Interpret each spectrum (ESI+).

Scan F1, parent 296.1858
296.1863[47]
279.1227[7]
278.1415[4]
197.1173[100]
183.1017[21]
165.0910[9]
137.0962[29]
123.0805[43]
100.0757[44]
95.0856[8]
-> The ion is C16H26NO4+. Elutes at 5.4 min.
Fragment ions: 296.1863 C16H26NO4+ precursor | 197.1173 C11H17O3+ (loss of C5H9NO) | 183.1017 C10H15O3+ | 165.0910 C10H13O2+ | 137.0962 C9H13O+ | 123.0805 C8H11O+ | 100.0757 C5H10NO+ | 95.0856 C7H11+

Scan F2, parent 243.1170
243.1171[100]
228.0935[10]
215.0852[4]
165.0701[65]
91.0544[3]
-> The ion is C19H15+. Likely class: Triphenyl compounds. Elutes at 10.5 min.
Fragment ions: 243.1171 C19H15+ precursor | 228.0935 C18H12+• | 215.0852 C17H11+ (loss of C2H4) | 165.0701 C13H9+ (loss of C6H6) | 91.0544 C7H7+

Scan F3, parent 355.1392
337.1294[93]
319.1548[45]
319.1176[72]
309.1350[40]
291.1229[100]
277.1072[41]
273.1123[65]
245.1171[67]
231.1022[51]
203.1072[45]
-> No annotation. Elutes at 4.5 min.

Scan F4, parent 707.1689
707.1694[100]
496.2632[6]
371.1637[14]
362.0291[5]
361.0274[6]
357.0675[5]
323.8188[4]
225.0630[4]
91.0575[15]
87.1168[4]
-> Not annotated. Elutes at 12.0 min.

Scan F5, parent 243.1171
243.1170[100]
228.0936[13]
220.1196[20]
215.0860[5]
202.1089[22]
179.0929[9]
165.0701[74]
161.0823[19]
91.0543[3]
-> The ion is C19H15+. Elutes at 11.2 min.
Fragment ions: 243.1170 C19H15+ precursor | 228.0936 C18H12+• | 215.0860 C17H11+ (loss of C2H4) | 165.0701 C13H9+ (loss of C6H6)

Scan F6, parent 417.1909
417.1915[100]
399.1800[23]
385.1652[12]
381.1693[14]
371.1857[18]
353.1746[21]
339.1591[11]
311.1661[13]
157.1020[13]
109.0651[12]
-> Ion C23H29O7+, likely [M+H]+ of C23H28O7; structure open. Elutes at 6.6 min.
Fragment ions: 417.1915 C23H29O7+ precursor | 399.1800 C23H27O6+ (loss of H2O) | 385.1652 C22H25O6+ (loss of CH4O) | 381.1693 C23H25O5+ (loss of 2 H2O) | 371.1857 C22H27O5+ (loss of CH2O2) | 353.1746 C22H25O4+ (loss of CH2O2 + H2O) | 339.1591 C21H23O4+ (loss of C2H6O3) | 157.1020 C12H13+ | 109.0651 C7H9O+

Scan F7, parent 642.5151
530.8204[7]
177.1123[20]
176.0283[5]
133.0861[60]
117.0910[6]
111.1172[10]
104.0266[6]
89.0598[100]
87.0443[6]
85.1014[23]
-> Ion C33H72NO10+, likely [M+NH4]+ of C33H68O10; structure open. Elutes at 11.6 min.
Chance of each structure for C33H68O10 [M+NH4]+: CCCCCCCCCCCCCCCOCCOCCOCCOCCOCCOCCOCCOCCOCCO (0.51) | other (0.49)
Fragment ions: 177.1123 C8H17O4+ | 133.0861 C6H13O3+ | 117.0910 C6H13O2+ | 111.1172 C8H15+ | 89.0598 C4H9O2+ | 87.0443 C4H7O2+ | 85.1014 C6H13+

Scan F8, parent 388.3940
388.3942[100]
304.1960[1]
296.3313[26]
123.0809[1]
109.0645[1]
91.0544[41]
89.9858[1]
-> N-Benzyldimethylstearyl ammonium, CCCCCCCCCCCCCCCCCC[N+](C)(C)Cc1ccccc1 or a close isomer (C27H50N, [M]+). Elutes at 11.6 min.
Chance of each structure for C27H50N [M]+: N-Benzyldimethylstearyl ammonium, CCCCCCCCCCCCCCCCCC[N+](C)(C)Cc1ccccc1 (0.48) | other (0.52)
Fragment ions: 388.3942 C27H50N+ precursor | 296.3313 C20H42N+ (loss of C7H8) | 91.0544 C7H7+

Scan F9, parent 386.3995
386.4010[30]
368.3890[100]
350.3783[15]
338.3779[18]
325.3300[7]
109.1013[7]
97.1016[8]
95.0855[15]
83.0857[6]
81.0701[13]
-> Ion C24H52NO2+, likely [M+H]+ of C24H51NO2; structure open. Elutes at 13.1 min.
Fragment ions: 386.4010 C24H52NO2+ precursor | 368.3890 C24H50NO+ (loss of H2O) | 350.3783 C24H48N+ (loss of 2 H2O) | 338.3779 C23H48N+ (loss of CH4O2) | 109.1013 C8H13+ | 97.1016 C7H13+ | 95.0855 C7H11+ | 83.0857 C6H11+ | 81.0701 C6H9+

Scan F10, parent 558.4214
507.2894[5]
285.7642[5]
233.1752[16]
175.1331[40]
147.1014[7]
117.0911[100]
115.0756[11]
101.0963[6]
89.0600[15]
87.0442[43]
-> Ion C27H60NO10+, likely [M+NH4]+ of C27H56O10; structure open. Elutes at 8.5 min.
Chance of each structure for C27H56O10 [M+NH4]+: PPG (9), CC(O)COC(C)COC(C)COC(C)COC(C)COC(C)COC(C)COC(C)COC(C)CO (0.17) | other (0.83)
Fragment ions: 233.1752 C12H25O4+ | 175.1331 C9H19O3+ | 147.1014 C7H15O3+ | 117.0911 C6H13O2+ | 115.0756 C6H11O2+ | 101.0963 C6H13O+ | 89.0600 C4H9O2+ | 87.0442 C4H7O2+

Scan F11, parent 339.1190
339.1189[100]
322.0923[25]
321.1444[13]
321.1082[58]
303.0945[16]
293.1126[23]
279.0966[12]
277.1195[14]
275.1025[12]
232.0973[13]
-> Ion C15H19N2O7+, likely [M+H]+ of C15H18N2O7; structure open. Elutes at 1.3 min.
Fragment ions: 339.1189 C15H19N2O7+ precursor | 322.0923 C15H16NO7+ (loss of NH3) | 321.1082 C15H17N2O6+ (loss of H2O) | 293.1126 C14H17N2O5+ (loss of CH2O2) | 277.1195 C14H17N2O4+ (loss of CH2O3) | 275.1025 C14H15N2O4+ (loss of CH2O2 + H2O) | 232.0973 C13H14NO3+

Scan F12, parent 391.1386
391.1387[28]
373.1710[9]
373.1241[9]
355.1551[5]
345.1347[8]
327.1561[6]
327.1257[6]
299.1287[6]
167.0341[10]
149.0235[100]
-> Best ion formula, uncertain: C20H23O8+. Another ion of the same compound would help confirm this. Elutes at 4.7 min.
Fragment ions: 391.1387 C20H23O8+ precursor | 345.1347 C19H21O6+ (loss of CH2O2) | 299.1287 C18H19O4+ (loss of C2H4O4) | 167.0341 C8H7O4+ | 149.0235 C8H5O3+

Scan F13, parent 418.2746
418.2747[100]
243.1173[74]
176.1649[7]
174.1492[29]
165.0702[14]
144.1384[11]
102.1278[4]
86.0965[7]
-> Ion C28H36NO2+, likely [M+H]+ of C28H35NO2; structure open. Elutes at 9.0 min.
Chance of each structure for C28H35NO2 [M+H]+: 2-[propan-2-yl(4-trityloxybutyl)amino]ethanol, CC(C)N(CCO)CCCCOC(c1ccccc1)(c1ccccc1)c1ccccc1 (0.10) | 6-[3-hydroxypropyl(trityl)amino]hexan-1-ol, OCCCCCCN(CCCO)C(c1ccccc1)(c1ccccc1)c1ccccc1 (0.04) | 2-[6-(tritylamino)hexyl]propane-1,3-diol, OCC(CO)CCCCCCNC(c1ccccc1)(c1ccccc1)c1ccccc1 (0.03) | other (0.83)
Fragment ions: 418.2747 C28H36NO2+ precursor | 243.1173 C19H15+ | 176.1649 C9H22NO2+ | 174.1492 C9H20NO2+ | 165.0702 C13H9+ | 144.1384 C8H18NO+ | 102.1278 C6H16N+ | 86.0965 C5H12N+

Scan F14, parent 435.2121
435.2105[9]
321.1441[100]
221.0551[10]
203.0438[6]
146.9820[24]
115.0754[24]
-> Ion C18H37NaO8P+, likely [M+Na]+ of C18H37O8P; structure open. Elutes at 10.2 min.
Chance of each structure for C18H37O8P [M+Na]+: bis(2-butoxyethyl) 2-(4-oxobutoxy)ethyl phosphate, CCCCOCCOP(=O)(OCCOCCCC)OCCOCCCC=O (0.11) | CCCCOCCOP(=O)(OCCOCCCC)OCCOC(=O)CCC (in silico) (0.08) | CCCCOCCOP(=O)(OCCOCCCC)OCCOC(=O)C(C)C (in silico) (0.03) | other (0.78)
Fragment ions: 435.2105 C18H37NaO8P+ precursor | 321.1441 C12H27NaO6P+ | 221.0551 C6H15NaO5P+ | 203.0438 C6H13NaO4P+ | 146.9820 C2H5NaO4P+ | 115.0754 C6H11O2+

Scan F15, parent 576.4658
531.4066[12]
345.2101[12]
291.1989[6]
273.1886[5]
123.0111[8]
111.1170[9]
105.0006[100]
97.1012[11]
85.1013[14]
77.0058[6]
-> The ion is C32H66NO5S+. Elutes at 11.3 min.
Fragment ions: 531.4066 C30H59O5S+ (loss of C2H7N) | 291.1989 C15H31O3S+ | 273.1886 C15H29O2S+ | 123.0111 C3H7O3S+ | 111.1170 C8H15+ | 105.0006 C3H5O2S+ | 97.1012 C7H13+ | 85.1013 C6H13+ | 77.0058 C2H5OS+

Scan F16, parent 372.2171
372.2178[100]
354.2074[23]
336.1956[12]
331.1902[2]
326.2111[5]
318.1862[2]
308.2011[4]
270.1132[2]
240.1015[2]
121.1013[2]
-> The ion is C22H30NO4+. Elutes at 8.2 min.
Fragment ions: 372.2178 C22H30NO4+ precursor | 354.2074 C22H28NO3+ (loss of H2O) | 336.1956 C22H26NO2+ (loss of 2 H2O) | 331.1902 C20H27O4+ (loss of C2H3N) | 326.2111 C21H28NO2+ (loss of CH2O2) | 318.1862 C22H24NO+ (loss of 3 H2O) | 308.2011 C21H26NO+ (loss of CH2O2 + H2O) | 270.1132 C16H16NO3+ | 240.1015 C15H14NO2+ | 121.1013 C9H13+

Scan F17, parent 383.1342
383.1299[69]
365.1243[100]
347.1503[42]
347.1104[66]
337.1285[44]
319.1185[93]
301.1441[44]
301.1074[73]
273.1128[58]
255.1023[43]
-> No confident match or formula. Elutes at 3.9 min.

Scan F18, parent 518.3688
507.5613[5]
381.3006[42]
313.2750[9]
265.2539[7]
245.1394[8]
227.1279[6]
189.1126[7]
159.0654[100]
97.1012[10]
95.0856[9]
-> Ion C27H52NO8+, likely [M+NH4]+ of C27H48O8; structure open. Elutes at 11.4 min.
Chance of each structure for C27H48O8 [M+NH4]+: 2,3-diacetyloxypropyl 12-acetyloxyoctadecanoate, CCCCCCC(CCCCCCCCCCC(=O)OCC(COC(C)=O)OC(C)=O)OC(C)=O (0.45) | 1,3-diacetyloxypropan-2-yl 12-acetyloxyoctadecanoate, CCCCCCC(CCCCCCCCCCC(=O)OC(COC(C)=O)COC(C)=O)OC(C)=O (0.07) | CCCCCCCC(CCCCCCCCCC(=O)OCC(COC(C)=O)OC(C)=O)OC(C)=O (0.06) | 2,3-diacetyloxypropyl 9-acetyloxyoctadecanoate, CCCCCCCCCC(CCCCCCCC(=O)OCC(COC(C)=O)OC(C)=O)OC(C)=O (0.04) | 1,3-diacetyloxypropan-2-yl 10-acetyloxyoctadecanoate, CCCCCCCCC(CCCCCCCCC(=O)OC(COC(C)=O)COC(C)=O)OC(C)=O (0.03) | other (0.35)
Fragment ions: 381.3006 C23H41O4+ | 313.2750 C19H37O3+ | 265.2539 C18H33O+ | 245.1394 C12H21O5+ | 227.1279 C12H19O4+ | 189.1126 C9H17O4+ | 159.0654 C7H11O4+ | 97.1012 C7H13+ | 95.0856 C7H11+

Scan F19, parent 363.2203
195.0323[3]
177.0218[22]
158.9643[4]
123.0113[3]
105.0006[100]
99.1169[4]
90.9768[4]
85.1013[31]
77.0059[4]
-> Ion C18H35O5S+, likely [M+H]+ of C18H34O5S; structure open. Elutes at 10.5 min.
Chance of each structure for C18H34O5S [M+H]+: CCCCCCCCCCCCOC(=O)CCS(=O)CCC(=O)O (in silico) (0.12) | other (0.88)
Fragment ions: 177.0218 C6H9O4S+ | 105.0006 C3H5O2S+ | 85.1013 C6H13+ | 77.0059 C2H5OS+

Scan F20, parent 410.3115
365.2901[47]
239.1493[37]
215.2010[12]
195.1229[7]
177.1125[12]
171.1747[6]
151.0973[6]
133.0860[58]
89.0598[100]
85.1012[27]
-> Ion C20H44NO7+, likely [M+NH4]+ of C20H40O7; structure open. Elutes at 10.5 min.
Chance of each structure for C20H40O7 [M+NH4]+: CCCCCCCCCOCCOCCOCCOCCOCCOC=O (in silico) (0.14) | other (0.86)
Fragment ions: 365.2901 C19H41O6+ (loss of CH3NO) | 239.1493 C10H23O6+ | 215.2010 C13H27O2+ | 195.1229 C8H19O5+ | 177.1125 C8H17O4+ | 171.1747 C11H23O+ | 151.0973 C6H15O4+ | 133.0860 C6H13O3+ | 89.0598 C4H9O2+ | 85.1012 C6H13+

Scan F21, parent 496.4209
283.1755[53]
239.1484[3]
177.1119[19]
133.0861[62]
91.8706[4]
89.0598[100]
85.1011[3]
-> Ion C26H58NO7+, likely [M+NH4]+ of C26H54O7; structure open. Likely class: Organooxygen compounds. Elutes at 11.3 min.
Chance of each structure for C26H54O7 [M+NH4]+: 3,6,9,12,15,18-Hexaoxadotriacontan-1-ol, CCCCCCCCCCCCCCOCCOCCOCCOCCOCCOCCO (0.30) | CCCCCCCCCCCCC(C)OCCOCCOCCOCCOCCOCCO (in silico) (0.07) | other (0.63)
Fragment ions: 283.1755 C12H27O7+

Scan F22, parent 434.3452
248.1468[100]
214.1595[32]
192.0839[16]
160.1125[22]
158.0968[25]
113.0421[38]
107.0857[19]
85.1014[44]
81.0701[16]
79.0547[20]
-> Formula only (level 4): C27H47NOS, [M+H]+. Elutes at 11.3 min.
Fragment ions: 248.1468 C15H22NS+ | 214.1595 C15H20N+ | 192.0839 C11H14NS+ | 160.1125 C11H14N+ | 158.0968 C11H12N+ | 113.0421 C6H9S+ | 107.0857 C8H11+ | 85.1014 C6H13+ | 81.0701 C6H9+ | 79.0547 C6H7+

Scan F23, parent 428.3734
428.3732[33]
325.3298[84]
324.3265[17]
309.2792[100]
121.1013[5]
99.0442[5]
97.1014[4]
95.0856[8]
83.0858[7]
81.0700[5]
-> The ion is C25H50NO4+. Elutes at 10.8 min.
Chance of each structure for C25H50NO4 [M]+: CCCCCCCCC=CCCCCCCCC(=O)OCC[N+](C)(CCO)CCO (0.10) | other (0.90)
Fragment ions: 428.3732 C25H50NO4+ precursor | 324.3265 C21H42NO+ | 309.2792 C20H37O2+ | 121.1013 C9H13+ | 99.0442 C5H7O2+ | 97.1014 C7H13+ | 95.0856 C7H11+ | 83.0858 C6H11+ | 81.0700 C6H9+

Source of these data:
Source given for the study: environmental samples
Instrument: Q Exactive
Sample: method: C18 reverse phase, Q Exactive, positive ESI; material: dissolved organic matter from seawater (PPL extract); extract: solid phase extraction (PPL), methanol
Project: Lab ETNP 2017 and 2018
